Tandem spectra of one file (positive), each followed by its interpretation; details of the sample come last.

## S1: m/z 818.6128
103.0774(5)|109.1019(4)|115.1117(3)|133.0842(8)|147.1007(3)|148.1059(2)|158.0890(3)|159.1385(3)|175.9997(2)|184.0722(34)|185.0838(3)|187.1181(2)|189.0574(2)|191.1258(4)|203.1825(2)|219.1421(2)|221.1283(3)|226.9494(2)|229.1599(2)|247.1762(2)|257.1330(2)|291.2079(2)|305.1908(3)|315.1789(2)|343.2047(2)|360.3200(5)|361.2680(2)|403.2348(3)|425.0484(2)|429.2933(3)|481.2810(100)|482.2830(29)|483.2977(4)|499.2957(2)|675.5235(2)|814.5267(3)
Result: No confident match or formula. RT = 9.7 min

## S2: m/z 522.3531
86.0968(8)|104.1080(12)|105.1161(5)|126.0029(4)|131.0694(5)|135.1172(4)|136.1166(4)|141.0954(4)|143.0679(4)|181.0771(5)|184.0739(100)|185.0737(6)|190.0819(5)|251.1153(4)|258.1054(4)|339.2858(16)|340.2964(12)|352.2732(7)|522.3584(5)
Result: Lipid: LPC 18:1 (C26H52NO7P, [M+H]+). RT = 6.9 min.
Peak assignments: 522.3584 C26H53NO7P+ (precursor); 135.1172 C10H15+; 131.0694 C6H11O3+; 86.0968 C5H12N+

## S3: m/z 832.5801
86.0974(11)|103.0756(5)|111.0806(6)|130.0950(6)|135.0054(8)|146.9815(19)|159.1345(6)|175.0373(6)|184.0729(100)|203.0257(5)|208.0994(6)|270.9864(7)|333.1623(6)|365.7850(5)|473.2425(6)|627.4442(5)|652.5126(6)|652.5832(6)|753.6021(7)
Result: Ion C48H83NO8P+, likely [M+H]+ of C48H82NO8P; structure open. Class: Glycerophospholipids. Estimated probability 1.00. RT = 8.1 min.
Peak assignments: 473.2425 C27H38O5P+; 175.0373 C3H12O6P+; 111.0806 C7H11O+; 103.0756 C5H11O2+

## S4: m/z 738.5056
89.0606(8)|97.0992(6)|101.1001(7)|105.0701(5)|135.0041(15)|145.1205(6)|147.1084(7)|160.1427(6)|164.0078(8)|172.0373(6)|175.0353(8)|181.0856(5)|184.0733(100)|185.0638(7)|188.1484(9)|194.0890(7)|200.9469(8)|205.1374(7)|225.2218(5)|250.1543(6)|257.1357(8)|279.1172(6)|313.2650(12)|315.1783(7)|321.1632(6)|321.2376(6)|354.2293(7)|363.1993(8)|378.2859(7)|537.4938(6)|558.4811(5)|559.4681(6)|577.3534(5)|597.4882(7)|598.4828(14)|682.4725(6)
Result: Level 4: C41H73NO8P+. RT = 9.0 min.
Peak assignments: 597.4882 C39H65O4+ (loss of C2H8NO4P); 321.1632 C25H21+; 279.1172 C22H15+; 225.2218 C15H29O+; 181.0856 C10H13O3+; 172.0373 C3H11NO5P+; 105.0701 C8H9+

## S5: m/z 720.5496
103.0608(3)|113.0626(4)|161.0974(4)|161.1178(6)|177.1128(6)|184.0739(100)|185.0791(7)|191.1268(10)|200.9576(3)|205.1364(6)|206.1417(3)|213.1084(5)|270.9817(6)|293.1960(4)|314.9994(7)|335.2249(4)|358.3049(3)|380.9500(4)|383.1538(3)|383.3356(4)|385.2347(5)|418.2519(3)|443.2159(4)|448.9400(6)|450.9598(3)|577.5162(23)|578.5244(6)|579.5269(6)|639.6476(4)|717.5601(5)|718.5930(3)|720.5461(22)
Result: Ion formula C39H79NO8P+; adduct and structure open. Class: Glycerophospholipids. Estimated probability 1.00. RT = 9.3 min.
Peak assignments: 720.5461 C39H79NO8P+ (precursor); 578.5244 C33H73NO4P+ (loss of C6H6O4); 577.5162 C37H69O4+ (loss of C2H10NO4P); 191.1268 C9H19O4+; 161.1178 C8H17O3+

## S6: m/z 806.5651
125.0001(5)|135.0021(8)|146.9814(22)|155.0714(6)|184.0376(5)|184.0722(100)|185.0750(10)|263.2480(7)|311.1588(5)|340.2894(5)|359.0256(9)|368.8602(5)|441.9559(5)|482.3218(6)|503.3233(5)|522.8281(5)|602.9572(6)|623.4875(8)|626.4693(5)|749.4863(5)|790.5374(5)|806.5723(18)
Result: [M+H]+ of PC 38:6, C46H80NO8P. Estimated probability 1.00. RT = 7.6 min.
Peak assignments: 806.5723 C46H81NO8P+ (precursor); 790.5374 C45H77NO8P+ (loss of CH4); 626.4693 C39H65NO3P+ (loss of C7H16O5); 482.3218 C23H49NO7P+; 184.0376 C4H11NO5P+; 125.0001 C2H6O4P+

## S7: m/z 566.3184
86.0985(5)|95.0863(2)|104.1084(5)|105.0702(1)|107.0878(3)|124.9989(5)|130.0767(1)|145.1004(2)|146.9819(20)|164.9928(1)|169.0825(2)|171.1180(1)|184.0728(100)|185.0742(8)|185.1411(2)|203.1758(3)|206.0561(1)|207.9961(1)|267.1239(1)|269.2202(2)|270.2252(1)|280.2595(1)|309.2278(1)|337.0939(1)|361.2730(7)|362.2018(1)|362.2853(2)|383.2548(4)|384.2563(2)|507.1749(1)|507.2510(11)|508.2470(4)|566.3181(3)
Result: Ion formula C28H50NNaO7P+; adduct and structure open. Class: Glycerophospholipids. Estimated probability 1.00. RT = 6.3 min.
Peak assignments: 566.3181 C28H50NNaO7P+ (precursor); 146.9819 C2H5NaO4P+

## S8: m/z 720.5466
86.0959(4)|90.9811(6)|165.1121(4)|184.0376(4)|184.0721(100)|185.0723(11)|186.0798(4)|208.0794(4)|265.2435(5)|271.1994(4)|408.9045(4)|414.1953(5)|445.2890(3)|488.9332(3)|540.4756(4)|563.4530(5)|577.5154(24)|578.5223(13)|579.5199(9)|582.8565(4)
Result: Ion formula C39H79NO8P+; adduct and structure open. Estimated probability 1.00. RT = 8.2 min.
Peak assignments: 577.5154 C37H69O4+ (loss of C2H10NO4P); 165.1121 C7H17O4+

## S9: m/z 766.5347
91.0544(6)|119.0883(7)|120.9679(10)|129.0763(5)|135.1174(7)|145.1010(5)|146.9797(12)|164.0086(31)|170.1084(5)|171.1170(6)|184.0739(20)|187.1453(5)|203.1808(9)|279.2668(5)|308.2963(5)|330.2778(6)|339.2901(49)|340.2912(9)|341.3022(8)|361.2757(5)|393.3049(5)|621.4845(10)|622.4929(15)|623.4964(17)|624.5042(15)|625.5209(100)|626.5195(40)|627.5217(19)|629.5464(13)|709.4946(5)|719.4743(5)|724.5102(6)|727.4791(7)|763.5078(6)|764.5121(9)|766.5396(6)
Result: Ion formula C43H77NO8P+; adduct and structure open. Estimated probability 0.99. RT = 13.2 min.
Peak assignments: 766.5396 C43H77NO8P+ (precursor); 629.5464 C41H73O4+ (loss of C2H4NO4P); 625.5209 C41H69O4+ (loss of C2H8NO4P); 622.4929 C37H69NO4P+ (loss of C6H8O4); 339.2901 C21H39O3+; 330.2778 C22H36NO+; 308.2963 C20H38NO+; 279.2668 C19H35O+; 171.1170 C13H15+; 145.1010 C11H13+; 135.1174 C10H15+; 120.9679 C2H2O4P+; 91.0544 C7H7+

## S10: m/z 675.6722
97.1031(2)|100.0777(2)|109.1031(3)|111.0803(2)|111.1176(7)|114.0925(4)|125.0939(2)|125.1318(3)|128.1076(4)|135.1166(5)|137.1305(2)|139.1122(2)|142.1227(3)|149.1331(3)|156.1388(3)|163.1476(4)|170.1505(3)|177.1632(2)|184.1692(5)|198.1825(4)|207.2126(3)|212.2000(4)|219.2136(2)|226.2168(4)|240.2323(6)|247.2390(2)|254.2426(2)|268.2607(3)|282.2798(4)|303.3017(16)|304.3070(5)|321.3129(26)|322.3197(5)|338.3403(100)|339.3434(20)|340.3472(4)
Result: Ion formula C44H87N2O2+; adduct and structure open. Class: Fatty Acyls. Estimated probability 1.00. RT = 9.7 min.
Peak assignments: 338.3403 C22H44NO+; 303.3017 C17H39N2O2+; 282.2798 C18H36NO+; 240.2323 C15H30NO+; 212.2000 C13H26NO+; 184.1692 C11H22NO+; 163.1476 C12H19+; 135.1166 C10H15+; 111.1176 C8H15+

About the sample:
Organism: Mus musculus
Acquired on: maXis 4G
Sample: extract: methanol-water (7:3); treatment: vehicle; material: gallbladder
Title: Bile acids gavage experiment
Tags: bile acids, mice
Accession: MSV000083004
